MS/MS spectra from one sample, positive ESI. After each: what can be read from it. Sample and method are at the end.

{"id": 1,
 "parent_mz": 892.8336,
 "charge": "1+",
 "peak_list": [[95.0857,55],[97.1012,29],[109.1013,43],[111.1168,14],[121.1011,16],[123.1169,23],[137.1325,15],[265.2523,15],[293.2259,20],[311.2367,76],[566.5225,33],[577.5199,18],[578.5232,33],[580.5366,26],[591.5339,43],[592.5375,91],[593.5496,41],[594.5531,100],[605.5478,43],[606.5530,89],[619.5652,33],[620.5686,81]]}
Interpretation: Level 3: TG 53:1 | C56H106O6 | [M+NH4]+. Retention time: 71.6 min.
Peak assignments: 95.0857 C7H11+; 97.1012 C7H13+; 109.1013 C8H13+; 111.1168 C8H15+; 121.1011 C9H13+; 123.1169 C9H15+; 137.1325 C10H17+; 265.2523 C18H33O+; 293.2259 C22H29+; 311.2367 C22H31O+; 577.5199 C37H69O4+; 591.5339 C38H71O4+; 593.5496 C38H73O4+; 605.5478 C39H73O4+; 619.5652 C40H75O4+

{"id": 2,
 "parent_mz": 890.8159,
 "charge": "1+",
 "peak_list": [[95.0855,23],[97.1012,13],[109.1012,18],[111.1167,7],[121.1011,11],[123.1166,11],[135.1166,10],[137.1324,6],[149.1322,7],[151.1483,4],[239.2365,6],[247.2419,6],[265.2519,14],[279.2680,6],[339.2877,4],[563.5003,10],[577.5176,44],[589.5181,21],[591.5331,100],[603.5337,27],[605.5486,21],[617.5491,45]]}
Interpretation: Level 3: TG 53:2 | C56H104O6 | [M+NH4]+. Sum composition; the individual chains are not resolved. Retention time: 71.2 min.
Peak assignments: 95.0855 C7H11+; 97.1012 C7H13+; 109.1012 C8H13+; 111.1167 C8H15+; 121.1011 C9H13+; 123.1166 C9H15+; 135.1166 C10H15+; 137.1324 C10H17+; 149.1322 C11H17+; 151.1483 C11H19+; 239.2365 C16H31O+; 247.2419 C18H31+; 265.2519 C18H33O+; 279.2680 C19H35O+; 339.2877 C21H39O3+; 563.5003 C36H67O4+; 577.5176 C37H69O4+; 589.5181 C38H69O4+; 591.5331 C38H71O4+; 603.5337 C39H71O4+; 605.5486 C39H73O4+; 617.5491 C40H73O4+

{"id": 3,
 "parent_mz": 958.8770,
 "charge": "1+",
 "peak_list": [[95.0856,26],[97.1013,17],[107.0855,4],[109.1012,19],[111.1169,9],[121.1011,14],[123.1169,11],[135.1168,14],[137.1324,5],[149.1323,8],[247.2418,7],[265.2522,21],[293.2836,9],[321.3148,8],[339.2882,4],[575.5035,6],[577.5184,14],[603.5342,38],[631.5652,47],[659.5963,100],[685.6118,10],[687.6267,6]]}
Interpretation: Lipid: TG 58:3 (C61H112O6, [M+NH4]+). Retention time: 72.0 min.
Peak assignments: 95.0856 C7H11+; 97.1013 C7H13+; 109.1012 C8H13+; 111.1169 C8H15+; 121.1011 C9H13+; 123.1169 C9H15+; 135.1168 C10H15+; 137.1324 C10H17+; 149.1323 C11H17+; 247.2418 C18H31+; 265.2522 C18H33O+; 293.2836 C20H37O+; 321.3148 C22H41O+; 575.5035 C37H67O4+; 577.5184 C37H69O4+; 603.5342 C39H71O4+; 631.5652 C41H75O4+; 659.5963 C43H79O4+; 685.6118 C45H81O4+; 687.6267 C45H83O4+

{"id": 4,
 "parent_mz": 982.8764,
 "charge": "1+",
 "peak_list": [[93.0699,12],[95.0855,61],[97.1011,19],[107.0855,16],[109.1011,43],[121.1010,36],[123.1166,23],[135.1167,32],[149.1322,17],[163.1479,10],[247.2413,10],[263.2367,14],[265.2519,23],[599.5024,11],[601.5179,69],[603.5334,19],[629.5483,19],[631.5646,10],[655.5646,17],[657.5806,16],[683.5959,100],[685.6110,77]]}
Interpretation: Level 3: TG 60:5 | C63H112O6 | [M+NH4]+. Retention time: 71.6 min.
Peak assignments: 93.0699 C7H9+; 95.0855 C7H11+; 97.1011 C7H13+; 107.0855 C8H11+; 109.1011 C8H13+; 121.1010 C9H13+; 123.1166 C9H15+; 135.1167 C10H15+; 149.1322 C11H17+; 163.1479 C12H19+; 247.2413 C18H31+; 263.2367 C18H31O+; 265.2519 C18H33O+; 599.5024 C39H67O4+; 601.5179 C39H69O4+; 603.5334 C39H71O4+; 629.5483 C41H73O4+; 631.5646 C41H75O4+; 655.5646 C43H75O4+; 657.5806 C43H77O4+; 683.5959 C45H79O4+; 685.6110 C45H81O4+

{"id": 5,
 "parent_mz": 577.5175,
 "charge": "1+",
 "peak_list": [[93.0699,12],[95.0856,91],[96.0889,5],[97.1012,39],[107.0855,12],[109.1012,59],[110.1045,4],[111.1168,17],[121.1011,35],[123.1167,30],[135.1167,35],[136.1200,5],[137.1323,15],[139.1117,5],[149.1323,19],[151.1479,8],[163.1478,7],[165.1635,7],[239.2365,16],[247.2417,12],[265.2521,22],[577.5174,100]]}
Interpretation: Ion formula C37H69O4+; adduct and structure open. Retention time: 70.0 min.
Peak assignments: 93.0699 C7H9+; 95.0856 C7H11+; 97.1012 C7H13+; 107.0855 C8H11+; 109.1012 C8H13+; 111.1168 C8H15+; 121.1011 C9H13+; 123.1167 C9H15+; 135.1167 C10H15+; 137.1323 C10H17+; 139.1117 C9H15O+; 149.1323 C11H17+; 151.1479 C11H19+; 163.1478 C12H19+; 165.1635 C12H21+; 239.2365 C16H31O+; 247.2417 C18H31+; 265.2521 C18H33O+; 577.5174 precursor

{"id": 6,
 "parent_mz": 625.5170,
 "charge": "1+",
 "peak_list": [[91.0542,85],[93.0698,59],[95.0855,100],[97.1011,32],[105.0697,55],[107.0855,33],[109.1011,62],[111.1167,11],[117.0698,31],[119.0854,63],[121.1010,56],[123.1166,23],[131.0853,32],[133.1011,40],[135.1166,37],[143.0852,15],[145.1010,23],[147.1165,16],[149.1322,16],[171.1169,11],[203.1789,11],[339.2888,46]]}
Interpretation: Likely formula C41H70O5 ([M+H-H2O]+, ion C41H69O4+). Class: Glycerolipids. Retention time: 71.0 min.
Peak assignments: 91.0542 C7H7+; 93.0698 C7H9+; 95.0855 C7H11+; 97.1011 C7H13+; 105.0697 C8H9+; 107.0855 C8H11+; 109.1011 C8H13+; 111.1167 C8H15+; 117.0698 C9H9+; 119.0854 C9H11+; 121.1010 C9H13+; 123.1166 C9H15+; 131.0853 C10H11+; 133.1011 C10H13+; 135.1166 C10H15+; 143.0852 C11H11+; 145.1010 C11H13+; 147.1165 C11H15+; 149.1322 C11H17+; 171.1169 C13H15+; 203.1789 C15H23+; 339.2888 C21H39O3+

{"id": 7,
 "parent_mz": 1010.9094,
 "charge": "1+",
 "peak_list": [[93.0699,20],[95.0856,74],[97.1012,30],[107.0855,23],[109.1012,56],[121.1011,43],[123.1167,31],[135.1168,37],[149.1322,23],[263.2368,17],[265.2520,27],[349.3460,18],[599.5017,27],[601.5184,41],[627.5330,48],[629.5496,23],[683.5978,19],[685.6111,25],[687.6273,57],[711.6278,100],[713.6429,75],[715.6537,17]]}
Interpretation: Lipid: TG 62:5 (C65H116O6, [M+NH4]+). Retention time: 72.3 min.
Peak assignments: 93.0699 C7H9+; 95.0856 C7H11+; 97.1012 C7H13+; 107.0855 C8H11+; 109.1012 C8H13+; 121.1011 C9H13+; 123.1167 C9H15+; 135.1168 C10H15+; 149.1322 C11H17+; 263.2368 C18H31O+; 265.2520 C18H33O+; 349.3460 C24H45O+; 599.5017 C39H67O4+; 601.5184 C39H69O4+; 627.5330 C41H71O4+; 629.5496 C41H73O4+; 683.5978 C45H79O4+; 685.6111 C45H81O4+; 687.6273 C45H83O4+; 711.6278 C47H83O4+; 713.6429 C47H85O4+

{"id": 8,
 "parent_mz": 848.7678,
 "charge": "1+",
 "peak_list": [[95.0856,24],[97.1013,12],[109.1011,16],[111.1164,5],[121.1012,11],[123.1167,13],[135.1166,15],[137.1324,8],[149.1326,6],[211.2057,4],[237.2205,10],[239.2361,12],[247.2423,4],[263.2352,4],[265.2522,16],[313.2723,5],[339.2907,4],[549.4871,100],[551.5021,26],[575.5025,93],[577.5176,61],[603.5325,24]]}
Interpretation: Lipid: TG 50:2 (C53H98O6, [M+NH4]+). Retention time: 70.0 min.
Peak assignments: 95.0856 C7H11+; 97.1013 C7H13+; 109.1011 C8H13+; 111.1164 C8H15+; 121.1012 C9H13+; 123.1167 C9H15+; 135.1166 C10H15+; 137.1324 C10H17+; 149.1326 C11H17+; 211.2057 C14H27O+; 237.2205 C16H29O+; 239.2361 C16H31O+; 247.2423 C18H31+; 265.2522 C18H33O+; 313.2723 C19H37O3+; 549.4871 C35H65O4+; 551.5021 C35H67O4+; 575.5025 C37H67O4+; 577.5176 C37H69O4+; 603.5325 C39H71O4+

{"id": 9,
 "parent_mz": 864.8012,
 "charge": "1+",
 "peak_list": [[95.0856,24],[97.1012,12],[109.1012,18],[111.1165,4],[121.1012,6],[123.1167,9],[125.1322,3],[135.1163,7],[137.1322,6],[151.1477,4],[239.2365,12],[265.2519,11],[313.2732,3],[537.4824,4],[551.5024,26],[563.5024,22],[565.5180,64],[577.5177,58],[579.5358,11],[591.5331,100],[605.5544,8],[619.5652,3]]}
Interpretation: Level 3: TG 51:1 | C54H102O6 | [M+NH4]+. Sum composition; the individual chains are not resolved. Retention time: 71.0 min.
Peak assignments: 95.0856 C7H11+; 97.1012 C7H13+; 109.1012 C8H13+; 111.1165 C8H15+; 121.1012 C9H13+; 123.1167 C9H15+; 135.1163 C10H15+; 137.1322 C10H17+; 239.2365 C16H31O+; 265.2519 C18H33O+; 551.5024 C35H67O4+; 563.5024 C36H67O4+; 565.5180 C36H69O4+; 577.5177 C37H69O4+; 579.5358 C37H71O4+; 591.5331 C38H71O4+

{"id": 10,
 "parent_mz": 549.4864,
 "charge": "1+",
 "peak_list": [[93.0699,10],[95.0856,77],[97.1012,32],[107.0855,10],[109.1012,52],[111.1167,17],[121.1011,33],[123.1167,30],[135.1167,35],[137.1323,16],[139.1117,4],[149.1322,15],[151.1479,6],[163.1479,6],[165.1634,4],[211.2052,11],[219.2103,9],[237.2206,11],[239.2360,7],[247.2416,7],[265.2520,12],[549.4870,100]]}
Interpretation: Likely formula C35H66O5 ([M+H-H2O]+, ion C35H65O4+). Retention time: 70.0 min.
Peak assignments: 93.0699 C7H9+; 95.0856 C7H11+; 97.1012 C7H13+; 107.0855 C8H11+; 109.1012 C8H13+; 111.1167 C8H15+; 121.1011 C9H13+; 123.1167 C9H15+; 135.1167 C10H15+; 137.1323 C10H17+; 139.1117 C9H15O+; 149.1322 C11H17+; 151.1479 C11H19+; 163.1479 C12H19+; 165.1634 C12H21+; 211.2052 C14H27O+; 219.2103 C16H27+; 237.2206 C16H29O+; 239.2360 C16H31O+; 247.2416 C18H31+; 265.2520 C18H33O+; 549.4870 precursor

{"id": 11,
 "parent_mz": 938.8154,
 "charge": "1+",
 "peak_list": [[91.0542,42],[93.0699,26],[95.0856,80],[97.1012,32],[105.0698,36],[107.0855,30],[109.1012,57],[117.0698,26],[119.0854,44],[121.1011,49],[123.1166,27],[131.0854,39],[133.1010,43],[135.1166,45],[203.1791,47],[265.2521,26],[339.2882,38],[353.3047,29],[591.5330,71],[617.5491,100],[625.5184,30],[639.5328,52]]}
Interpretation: [M+NH4]+ of TG 57:6, C60H104O6 (rule-based lipid annotation). Only the total of carbons and double bonds is known. Retention time: 70.3 min.
Peak assignments: 91.0542 C7H7+; 93.0699 C7H9+; 95.0856 C7H11+; 97.1012 C7H13+; 105.0698 C8H9+; 107.0855 C8H11+; 109.1012 C8H13+; 117.0698 C9H9+; 119.0854 C9H11+; 121.1011 C9H13+; 123.1166 C9H15+; 131.0854 C10H11+; 133.1010 C10H13+; 135.1166 C10H15+; 203.1791 C15H23+; 265.2521 C18H33O+; 339.2882 C21H39O3+; 353.3047 C22H41O3+; 591.5330 C38H71O4+; 617.5491 C40H73O4+; 625.5184 C41H69O4+; 639.5328 C42H71O4+

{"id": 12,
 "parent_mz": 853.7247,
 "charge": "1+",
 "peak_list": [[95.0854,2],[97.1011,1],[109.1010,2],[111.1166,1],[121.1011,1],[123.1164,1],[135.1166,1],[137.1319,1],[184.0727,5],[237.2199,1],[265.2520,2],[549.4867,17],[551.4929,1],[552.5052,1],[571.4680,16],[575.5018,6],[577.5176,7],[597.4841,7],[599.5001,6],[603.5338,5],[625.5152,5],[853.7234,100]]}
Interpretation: Best ion formula, uncertain: C53H98NaO6+. Retention time: 69.9 min.
Peak assignments: 95.0854 C7H11+; 97.1011 C7H13+; 109.1010 C8H13+; 111.1166 C8H15+; 121.1011 C9H13+; 123.1164 C9H15+; 135.1166 C10H15+; 137.1319 C10H17+; 184.0727 C9H12O4+•; 265.2520 C18H33O+; 571.4680 C35H64NaO4+; 597.4841 C37H66NaO4+; 625.5152 C39H70NaO4+; 853.7234 precursor

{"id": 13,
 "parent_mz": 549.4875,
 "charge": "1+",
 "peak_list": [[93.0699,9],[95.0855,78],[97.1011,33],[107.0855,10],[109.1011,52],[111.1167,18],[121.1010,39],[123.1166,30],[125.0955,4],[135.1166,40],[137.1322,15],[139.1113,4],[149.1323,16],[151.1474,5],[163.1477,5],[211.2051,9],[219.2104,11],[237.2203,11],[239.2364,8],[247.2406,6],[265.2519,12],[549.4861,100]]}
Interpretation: Ion formula C35H65O4+; adduct and structure open. Retention time: 71.0 min.
Peak assignments: 93.0699 C7H9+; 95.0855 C7H11+; 97.1011 C7H13+; 107.0855 C8H11+; 109.1011 C8H13+; 111.1167 C8H15+; 121.1010 C9H13+; 123.1166 C9H15+; 125.0955 C8H13O+; 135.1166 C10H15+; 137.1322 C10H17+; 139.1113 C9H15O+; 149.1323 C11H17+; 151.1474 C11H19+; 163.1477 C12H19+; 211.2051 C14H27O+; 219.2104 C16H27+; 237.2203 C16H29O+; 239.2364 C16H31O+; 247.2406 C18H31+; 265.2519 C18H33O+; 549.4861 precursor

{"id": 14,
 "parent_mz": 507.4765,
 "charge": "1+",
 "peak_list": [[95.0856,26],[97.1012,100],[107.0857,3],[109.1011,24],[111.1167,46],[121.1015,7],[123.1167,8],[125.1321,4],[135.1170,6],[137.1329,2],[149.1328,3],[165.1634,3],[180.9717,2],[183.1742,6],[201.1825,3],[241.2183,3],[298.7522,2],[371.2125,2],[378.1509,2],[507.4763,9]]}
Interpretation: Formula C33H62O3 ([M+H]+), rings plus double bonds: 3. No structure assigned. Retention time: 70.4 min.
Peak assignments: 95.0856 C7H11+; 97.1012 C7H13+; 109.1011 C8H13+; 111.1167 C8H15+; 121.1015 C9H13+; 123.1167 C9H15+; 125.1321 C9H17+; 135.1170 C10H15+; 183.1742 C12H23O+; 507.4763 precursor

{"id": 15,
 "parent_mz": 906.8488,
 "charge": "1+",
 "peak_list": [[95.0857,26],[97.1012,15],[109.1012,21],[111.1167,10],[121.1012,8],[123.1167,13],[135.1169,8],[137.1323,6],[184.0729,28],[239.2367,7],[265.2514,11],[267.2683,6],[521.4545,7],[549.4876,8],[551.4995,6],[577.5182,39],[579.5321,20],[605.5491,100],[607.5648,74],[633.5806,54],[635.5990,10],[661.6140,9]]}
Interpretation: [M+NH4]+ of TG 54:1, C57H108O6 (rule-based lipid annotation). Retention time: 72.3 min.
Peak assignments: 95.0857 C7H11+; 97.1012 C7H13+; 109.1012 C8H13+; 111.1167 C8H15+; 121.1012 C9H13+; 123.1167 C9H15+; 135.1169 C10H15+; 137.1323 C10H17+; 239.2367 C16H31O+; 265.2514 C18H33O+; 267.2683 C18H35O+; 521.4545 C33H61O4+; 549.4876 C35H65O4+; 577.5182 C37H69O4+; 579.5321 C37H71O4+; 605.5491 C39H73O4+; 607.5648 C39H75O4+; 633.5806 C41H77O4+; 635.5990 C41H79O4+; 661.6140 C43H81O4+

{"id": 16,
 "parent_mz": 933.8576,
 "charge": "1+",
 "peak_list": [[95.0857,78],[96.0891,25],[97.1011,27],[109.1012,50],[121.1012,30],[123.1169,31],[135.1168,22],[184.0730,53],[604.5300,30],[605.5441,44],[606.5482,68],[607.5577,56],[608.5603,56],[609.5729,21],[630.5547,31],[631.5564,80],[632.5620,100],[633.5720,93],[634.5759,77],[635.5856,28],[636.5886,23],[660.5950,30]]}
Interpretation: Ion C58H113N2O6+; neutral C58H109NO6, RDBE 5; structure open. Retention time: 71.7 min.
Peak assignments: 95.0857 C7H11+; 97.1011 C7H13+; 109.1012 C8H13+; 121.1012 C9H13+; 123.1169 C9H15+; 135.1168 C10H15+; 184.0730 C9H12O4+•; 604.5300 C38H70NO4+; 605.5441 C34H73N2O6+; 606.5482 C38H72NO4+; 608.5603 C38H74NO4+; 631.5564 C40H73NO4+•; 632.5620 C40H74NO4+; 633.5720 C40H75NO4+•; 634.5759 C40H76NO4+; 636.5886 C40H78NO4+; 660.5950 C42H78NO4+

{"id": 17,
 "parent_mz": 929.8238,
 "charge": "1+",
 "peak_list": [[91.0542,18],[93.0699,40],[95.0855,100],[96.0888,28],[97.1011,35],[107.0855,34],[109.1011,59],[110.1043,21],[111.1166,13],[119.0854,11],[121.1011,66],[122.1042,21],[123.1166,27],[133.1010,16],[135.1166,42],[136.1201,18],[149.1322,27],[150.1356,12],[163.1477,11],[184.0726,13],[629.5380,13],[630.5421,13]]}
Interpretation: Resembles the [M+NH4]+ spectrum of TG 55:5 (m/z 912.8015); the precursor differs by +H3N. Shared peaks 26, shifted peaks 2. That gives C58H109N2O6+. Treat the relationship as a lead only. Retention time: 70.3 min.
Peak assignments: 91.0542 C7H7+; 93.0699 C7H9+; 95.0855 C7H11+; 97.1011 C7H13+; 107.0855 C8H11+; 109.1011 C8H13+; 111.1166 C8H15+; 119.0854 C9H11+; 121.1011 C9H13+; 123.1166 C9H15+; 133.1010 C10H13+; 135.1166 C10H15+; 149.1322 C11H17+; 163.1477 C12H19+; 630.5421 C40H72NO4+

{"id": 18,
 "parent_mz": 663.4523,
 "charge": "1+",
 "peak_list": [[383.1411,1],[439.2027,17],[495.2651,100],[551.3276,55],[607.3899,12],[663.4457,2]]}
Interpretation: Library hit: Tris(2,4-di-tert-butylphenyl)phosphate; C42H63O4P; [M+H]+; CC(C)(C)c1cc(C(C)(C)C)ccc1OP(=O)(Oc1ccc(C(C)(C)C)cc1C(C)(C)C)Oc1ccc(C(C)(C)C)cc1C(C)(C)C. Retention time: 70.2 min.
Peak assignments: 383.1411 C22H24O4P+; 439.2027 C26H32O4P+; 495.2651 C30H40O4P+; 551.3276 C34H48O4P+; 607.3899 C38H56O4P+; 663.4457 precursor

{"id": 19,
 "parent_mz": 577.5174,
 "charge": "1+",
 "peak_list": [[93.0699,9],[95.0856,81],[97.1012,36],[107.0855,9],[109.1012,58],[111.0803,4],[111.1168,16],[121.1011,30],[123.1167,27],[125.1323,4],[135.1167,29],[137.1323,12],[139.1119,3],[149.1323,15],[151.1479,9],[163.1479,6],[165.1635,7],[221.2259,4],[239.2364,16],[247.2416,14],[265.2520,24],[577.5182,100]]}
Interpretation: Ion formula C37H69O4+; adduct and structure open. Retention time: 71.4 min.
Peak assignments: 93.0699 C7H9+; 95.0856 C7H11+; 97.1012 C7H13+; 107.0855 C8H11+; 109.1012 C8H13+; 111.0803 C7H11O+; 111.1168 C8H15+; 121.1011 C9H13+; 123.1167 C9H15+; 125.1323 C9H17+; 135.1167 C10H15+; 137.1323 C10H17+; 149.1323 C11H17+; 151.1479 C11H19+; 163.1479 C12H19+; 165.1635 C12H21+; 221.2259 C16H29+; 239.2364 C16H31O+; 247.2416 C18H31+; 265.2520 C18H33O+; 577.5182 precursor

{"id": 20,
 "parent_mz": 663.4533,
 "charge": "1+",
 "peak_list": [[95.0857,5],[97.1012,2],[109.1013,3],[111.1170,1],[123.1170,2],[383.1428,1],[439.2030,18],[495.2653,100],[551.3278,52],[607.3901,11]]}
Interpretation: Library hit: Tris(2,4-di-tert-butylphenyl)phosphate; C42H63O4P; [M+H]+; CC(C)(C)c1ccc(OP(=O)(Oc2ccc(C(C)(C)C)cc2C(C)(C)C)Oc2ccc(C(C)(C)C)cc2C(C)(C)C)c(C(C)(C)C)c1. Isomers are not excluded. Retention time: 72.2 min.
Peak assignments: 439.2030 C26H32O4P+; 495.2653 C30H40O4P+; 551.3278 C34H48O4P+; 607.3901 C38H56O4P+

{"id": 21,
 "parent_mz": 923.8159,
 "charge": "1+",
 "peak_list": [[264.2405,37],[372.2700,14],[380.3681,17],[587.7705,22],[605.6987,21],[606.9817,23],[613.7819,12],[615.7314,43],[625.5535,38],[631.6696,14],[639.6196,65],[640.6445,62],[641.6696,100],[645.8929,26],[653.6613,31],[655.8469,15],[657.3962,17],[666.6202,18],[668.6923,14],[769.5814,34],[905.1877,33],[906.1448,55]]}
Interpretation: Unknown. Retention time: 71.0 min.

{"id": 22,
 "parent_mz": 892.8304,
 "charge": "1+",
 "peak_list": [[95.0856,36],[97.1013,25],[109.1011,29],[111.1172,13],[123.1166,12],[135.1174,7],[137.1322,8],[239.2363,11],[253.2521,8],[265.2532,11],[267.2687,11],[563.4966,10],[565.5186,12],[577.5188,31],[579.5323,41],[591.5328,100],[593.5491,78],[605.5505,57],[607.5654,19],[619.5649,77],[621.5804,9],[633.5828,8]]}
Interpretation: [M+NH4]+ of TG 53:1, C56H106O6 (rule-based lipid annotation). Only the total of carbons and double bonds is known. Retention time: 71.9 min.
Peak assignments: 95.0856 C7H11+; 97.1013 C7H13+; 109.1011 C8H13+; 111.1172 C8H15+; 123.1166 C9H15+; 135.1174 C10H15+; 137.1322 C10H17+; 239.2363 C16H31O+; 253.2521 C17H33O+; 265.2532 C18H33O+; 267.2687 C18H35O+; 565.5186 C36H69O4+; 577.5188 C37H69O4+; 579.5323 C37H71O4+; 591.5328 C38H71O4+; 593.5491 C38H73O4+; 605.5505 C39H73O4+; 607.5654 C39H75O4+; 619.5649 C40H75O4+; 621.5804 C40H77O4+; 633.5828 C41H77O4+

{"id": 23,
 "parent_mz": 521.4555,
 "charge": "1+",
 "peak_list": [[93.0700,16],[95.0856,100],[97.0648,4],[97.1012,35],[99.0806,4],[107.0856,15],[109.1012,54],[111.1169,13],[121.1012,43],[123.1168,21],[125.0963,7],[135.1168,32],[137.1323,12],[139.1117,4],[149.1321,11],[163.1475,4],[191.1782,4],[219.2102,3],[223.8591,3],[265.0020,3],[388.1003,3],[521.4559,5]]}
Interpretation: Ion formula C33H61O4+; adduct and structure open. Class: Glycerolipids. Retention time: 70.5 min.
Peak assignments: 93.0700 C7H9+; 95.0856 C7H11+; 97.0648 C6H9O+; 97.1012 C7H13+; 107.0856 C8H11+; 109.1012 C8H13+; 111.1169 C8H15+; 121.1012 C9H13+; 123.1168 C9H15+; 125.0963 C8H13O+; 135.1168 C10H15+; 137.1323 C10H17+; 139.1117 C9H15O+; 149.1321 C11H17+; 163.1475 C12H19+; 521.4559 precursor

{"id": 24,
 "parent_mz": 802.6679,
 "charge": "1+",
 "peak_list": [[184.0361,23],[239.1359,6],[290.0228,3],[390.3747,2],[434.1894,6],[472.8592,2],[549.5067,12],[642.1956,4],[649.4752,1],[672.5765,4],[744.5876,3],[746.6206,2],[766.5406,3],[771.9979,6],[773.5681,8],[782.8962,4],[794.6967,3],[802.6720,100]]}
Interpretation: Not annotated. Retention time: 71.1 min.

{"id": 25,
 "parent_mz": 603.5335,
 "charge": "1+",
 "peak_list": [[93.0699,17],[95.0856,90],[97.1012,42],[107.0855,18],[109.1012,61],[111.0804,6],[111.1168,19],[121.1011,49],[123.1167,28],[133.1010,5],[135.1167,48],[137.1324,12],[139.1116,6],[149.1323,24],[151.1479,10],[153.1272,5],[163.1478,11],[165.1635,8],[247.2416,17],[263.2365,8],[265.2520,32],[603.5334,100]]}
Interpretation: Likely formula C39H72O5 ([M+H-H2O]+, ion C39H71O4+). Retention time: 71.0 min.
Peak assignments: 93.0699 C7H9+; 95.0856 C7H11+; 97.1012 C7H13+; 107.0855 C8H11+; 109.1012 C8H13+; 111.0804 C7H11O+; 111.1168 C8H15+; 121.1011 C9H13+; 123.1167 C9H15+; 133.1010 C10H13+; 135.1167 C10H15+; 137.1324 C10H17+; 139.1116 C9H15O+; 149.1323 C11H17+; 151.1479 C11H19+; 153.1272 C10H17O+; 163.1478 C12H19+; 165.1635 C12H21+; 247.2416 C18H31+; 263.2365 C18H31O+; 265.2520 C18H33O+; 603.5334 precursor

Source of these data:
Sample origin: Homo sapiens
Acquired on: LTQ Orbitrap Velos
This injection: method: lipidomics LC-MS/MS, positive mode, C18 column, LTQ Orbitrap Velos; extract: MPLEx chloroform/methanol, organic phase (lipids); material: cultured lung cells, lipid extract; strain: Calu-3; treatment: pandemic H1N1 influenza virus (Cal04); time: 36 h
Title: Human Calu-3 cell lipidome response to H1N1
